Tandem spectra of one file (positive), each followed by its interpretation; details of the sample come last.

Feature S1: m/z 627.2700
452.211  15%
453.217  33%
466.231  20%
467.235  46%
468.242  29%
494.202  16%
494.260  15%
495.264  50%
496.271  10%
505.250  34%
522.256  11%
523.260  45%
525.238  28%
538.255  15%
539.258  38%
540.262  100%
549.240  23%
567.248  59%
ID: Unknown. RT = 20.8 min

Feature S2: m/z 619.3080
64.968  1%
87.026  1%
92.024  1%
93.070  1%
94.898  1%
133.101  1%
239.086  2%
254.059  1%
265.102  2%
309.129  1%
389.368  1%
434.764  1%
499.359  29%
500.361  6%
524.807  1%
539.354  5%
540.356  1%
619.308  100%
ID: No annotation. RT = 21.2 min

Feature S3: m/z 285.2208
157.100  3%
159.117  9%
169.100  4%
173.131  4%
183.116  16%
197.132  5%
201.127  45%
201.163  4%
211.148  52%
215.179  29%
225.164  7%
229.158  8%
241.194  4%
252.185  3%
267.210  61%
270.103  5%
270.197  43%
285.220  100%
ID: The ion is C20H29O+. (p = 1.00). RT = 20.6 min.
Peak assignments: 285.220 C20H29O+ (precursor) | 270.197 C19H26O+• | 267.210 C20H27+ (H2O lost) | 241.194 C18H25+ (C2H4O lost) | 229.158 C16H21O+ (C4H8 lost) | 225.164 C17H21+ (C3H8O lost) | 215.179 C16H23+ (C4H6O lost) | 211.148 C16H19+ (C4H10O lost) | 201.163 C15H21+ (C5H8O lost) | 201.127 C14H17O+ (C6H12 lost) | 197.132 C15H17+ (C5H12O lost) | 183.116 C14H15+ | 159.117 C12H15+ | 157.100 C12H13+

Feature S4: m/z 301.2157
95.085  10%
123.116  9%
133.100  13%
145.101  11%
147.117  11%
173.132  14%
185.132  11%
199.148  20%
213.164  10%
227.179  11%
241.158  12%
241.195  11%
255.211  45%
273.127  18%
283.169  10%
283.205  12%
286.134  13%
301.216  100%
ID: The ion is C20H29O2+. (p = 1.00). RT = 19.5 min.
Peak assignments: 301.216 C20H29O2+ (precursor) | 283.205 C20H27O+ (H2O lost) | 255.211 C19H27+ (CH2O2 lost) | 241.195 C18H25+ (C2H4O2 lost) | 241.158 C17H21O+ (C3H8O lost) | 227.179 C17H23+ (C3H6O2 lost) | 213.164 C16H21+ (C4H8O2 lost) | 199.148 C15H19+ | 185.132 C14H17+ | 173.132 C13H17+ | 147.117 C11H15+ | 145.101 C11H13+ | 133.100 C10H13+ | 123.116 C9H15+ | 95.085 C7H11+

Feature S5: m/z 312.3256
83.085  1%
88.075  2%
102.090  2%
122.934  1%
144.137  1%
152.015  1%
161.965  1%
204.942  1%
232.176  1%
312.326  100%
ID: Likely formula C20H41NO ([M+H]+, ion C20H42NO+). (p = 0.90). RT = 22.2 min.
Peak assignments: 312.326 C20H42NO+ (precursor) | 144.137 C8H18NO+ | 102.090 C5H12NO+ | 88.075 C4H10NO+ | 83.085 C6H11+
Possible structures for C20H41NO [M+H]+ (probability): Icosanamide, CCCCCCCCCCCCCCCCCCCC(N)=O: 28% | 4-hexadecylmorpholine, CCCCCCCCCCCCCCCCN1CCOCC1: 12% | not listed: 60%

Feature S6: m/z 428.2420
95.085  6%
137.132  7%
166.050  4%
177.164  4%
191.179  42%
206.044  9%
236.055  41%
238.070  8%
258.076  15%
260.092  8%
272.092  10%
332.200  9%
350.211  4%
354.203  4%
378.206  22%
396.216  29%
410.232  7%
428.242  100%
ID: The ion is C25H34NO5+. (p = 0.99). RT = 19.9 min.
Peak assignments: 428.242 C25H34NO5+ (precursor) | 410.232 C25H32NO4+ (H2O lost) | 396.216 C24H30NO4+ (CH4O lost) | 378.206 C24H28NO3+ (CH6O2 lost) | 350.211 C23H28NO2+ (C2H6O3 lost) | 332.200 C23H26NO+ (C2H8O4 lost) | 272.092 C15H14NO4+ | 260.092 C14H14NO4+ | 258.076 C14H12NO4+ | 238.070 C11H12NO5+ | 236.055 C11H10NO5+ | 206.044 C10H8NO4+ | 191.179 C14H23+ | 177.164 C13H21+ | 166.050 C8H8NO3+ | 137.132 C10H17+ | 95.085 C7H11+

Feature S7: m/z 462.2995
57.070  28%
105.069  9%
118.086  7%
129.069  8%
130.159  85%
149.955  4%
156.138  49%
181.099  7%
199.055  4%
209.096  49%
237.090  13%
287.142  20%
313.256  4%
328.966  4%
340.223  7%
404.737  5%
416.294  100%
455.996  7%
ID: Ion formula probably C30H40NO3+. (p = 0.81). RT = 20.6 min.
Peak assignments: 416.294 C29H38NO+ (CH2O2 lost) | 287.142 C21H19O+ | 237.090 C16H13O2+ | 209.096 C15H13O+ | 156.138 C9H18NO+ | 130.159 C8H20N+ | 129.069 C10H9+ | 118.086 C5H12NO2+ | 105.069 C8H9+ | 57.070 C4H9+

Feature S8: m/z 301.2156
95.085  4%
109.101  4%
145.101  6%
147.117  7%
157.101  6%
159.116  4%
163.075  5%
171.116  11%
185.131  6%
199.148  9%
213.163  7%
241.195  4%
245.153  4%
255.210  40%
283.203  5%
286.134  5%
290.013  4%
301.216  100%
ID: The ion is C20H29O2+. (p = 0.99). RT = 20.4 min.
Peak assignments: 301.216 C20H29O2+ (precursor) | 255.210 C19H27+ (CH2O2 lost) | 245.153 C16H21O2+ (C4H8 lost) | 241.195 C18H25+ (C2H4O2 lost) | 213.163 C16H21+ (C4H8O2 lost) | 199.148 C15H19+ | 185.131 C14H17+ | 171.116 C13H15+ | 163.075 C10H11O2+ | 159.116 C12H15+ | 157.101 C12H13+ | 147.117 C11H15+ | 145.101 C11H13+ | 109.101 C8H13+ | 95.085 C7H11+

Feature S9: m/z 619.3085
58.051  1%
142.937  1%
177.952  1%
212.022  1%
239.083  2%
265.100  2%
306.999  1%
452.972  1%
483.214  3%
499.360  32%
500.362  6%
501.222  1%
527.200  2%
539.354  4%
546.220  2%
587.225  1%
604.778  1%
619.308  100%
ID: Unassigned. RT = 21.3 min

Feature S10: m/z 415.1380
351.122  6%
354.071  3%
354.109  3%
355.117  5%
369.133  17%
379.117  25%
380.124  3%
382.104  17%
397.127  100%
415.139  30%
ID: Likely formula C22H22O8 ([M+H]+, ion C22H23O8+). (p = 0.97). RT = 19.6 min.
Peak assignments: 415.139 C22H23O8+ (precursor) | 397.127 C22H21O7+ (H2O lost) | 382.104 C21H18O7+• | 379.117 C22H19O6+ (2 H2O lost) | 369.133 C21H21O6+ (CH2O2 lost) | 355.117 C20H19O6+ (C2H4O2 lost) | 351.122 C21H19O5+ (CH2O2 + H2O lost)

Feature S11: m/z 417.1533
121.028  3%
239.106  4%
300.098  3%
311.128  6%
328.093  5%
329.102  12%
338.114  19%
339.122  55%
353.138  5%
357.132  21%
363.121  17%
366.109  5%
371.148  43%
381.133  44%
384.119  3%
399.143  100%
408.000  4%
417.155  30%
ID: The ion is C22H25O8+. (p = 1.00). RT = 20.6 min.
Peak assignments: 417.155 C22H25O8+ (precursor) | 399.143 C22H23O7+ (H2O lost) | 381.133 C22H21O6+ (2 H2O lost) | 371.148 C21H23O6+ (CH2O2 lost) | 363.121 C22H19O5+ (3 H2O lost) | 357.132 C20H21O6+ (C2H4O2 lost) | 353.138 C21H21O5+ (CH2O2 + H2O lost) | 339.122 C20H19O5+ (C2H6O3 lost) | 338.114 C20H18O5+• | 329.102 C18H17O6+ (C4H8O2 lost) | 239.106 C16H15O2+

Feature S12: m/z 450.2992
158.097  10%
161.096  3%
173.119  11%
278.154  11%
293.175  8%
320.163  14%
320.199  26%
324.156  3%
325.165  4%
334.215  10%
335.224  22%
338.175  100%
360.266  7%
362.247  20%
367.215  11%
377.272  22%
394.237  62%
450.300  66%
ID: Likely formula C29H39NO3 ([M+H]+, ion C29H40NO3+). (p = 0.73). RT = 20.1 min.
Peak assignments: 450.300 C29H40NO3+ (precursor) | 394.237 C25H32NO3+ (C4H8 lost) | 367.215 C23H29NO3+• | 362.247 C25H32NO+ (C4H8O2 lost) | 338.175 C21H24NO3+ | 335.224 C23H29NO+• | 334.215 C23H28NO+ | 320.199 C22H26NO+ | 320.163 C21H22NO2+ | 278.154 C19H20NO+ | 173.119 C12H15N+• | 158.097 C11H12N+

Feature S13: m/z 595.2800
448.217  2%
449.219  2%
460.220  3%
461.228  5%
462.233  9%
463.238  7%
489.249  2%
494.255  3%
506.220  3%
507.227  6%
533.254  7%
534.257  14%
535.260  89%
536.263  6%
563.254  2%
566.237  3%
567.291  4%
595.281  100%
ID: No confident match or formula. RT = 21.1 min

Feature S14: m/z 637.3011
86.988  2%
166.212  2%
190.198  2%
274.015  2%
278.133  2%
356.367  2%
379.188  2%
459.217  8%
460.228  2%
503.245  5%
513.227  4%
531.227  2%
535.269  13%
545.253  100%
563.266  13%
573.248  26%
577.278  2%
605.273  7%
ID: Likely formula C37H40N4O6 ([M+H]+, ion C37H41N4O6+). Class: Tetrapyrroles and derivatives. (p = 0.97). RT = 22.0 min.
Peak assignments: 605.273 C36H37N4O5+ (CH4O lost) | 573.248 C35H33N4O4+ (C2H8O2 lost) | 545.253 C34H33N4O3+ (C3H8O3 lost) | 535.269 C33H35N4O3+ | 513.227 C32H33O6+
Possible structures for C37H40N4O6 [M+H]+ (probability): C=Cc1c(C)c2cc3nc(c(CC(=O)OC)c4[nH]c(cc5nc(cc1[nH]2)C(C)=C5CC)c(C)c4C(=O)OC)C(CCC(=O)OC)=C3C (in silico): 8% | C=Cc1cc2cc3[nH]c(cc4nc(cc5nc(cc1[nH]2)C(C)=C5CCC(=O)OC)C(CCC(=O)OC)=C4C)c(C)c3CCC(=O)OC: 3% | not listed: 89%

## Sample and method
Source given for the study: environmental samples
Acquired on: Q Exactive
Study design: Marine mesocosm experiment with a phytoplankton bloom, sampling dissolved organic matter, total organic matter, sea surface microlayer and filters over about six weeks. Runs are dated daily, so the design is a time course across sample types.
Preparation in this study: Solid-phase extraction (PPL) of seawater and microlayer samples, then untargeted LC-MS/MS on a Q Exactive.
Extract: solid-phase extraction (PPL)
Setting: seaspray mesocosm
Material: dissolved organic matter
Project: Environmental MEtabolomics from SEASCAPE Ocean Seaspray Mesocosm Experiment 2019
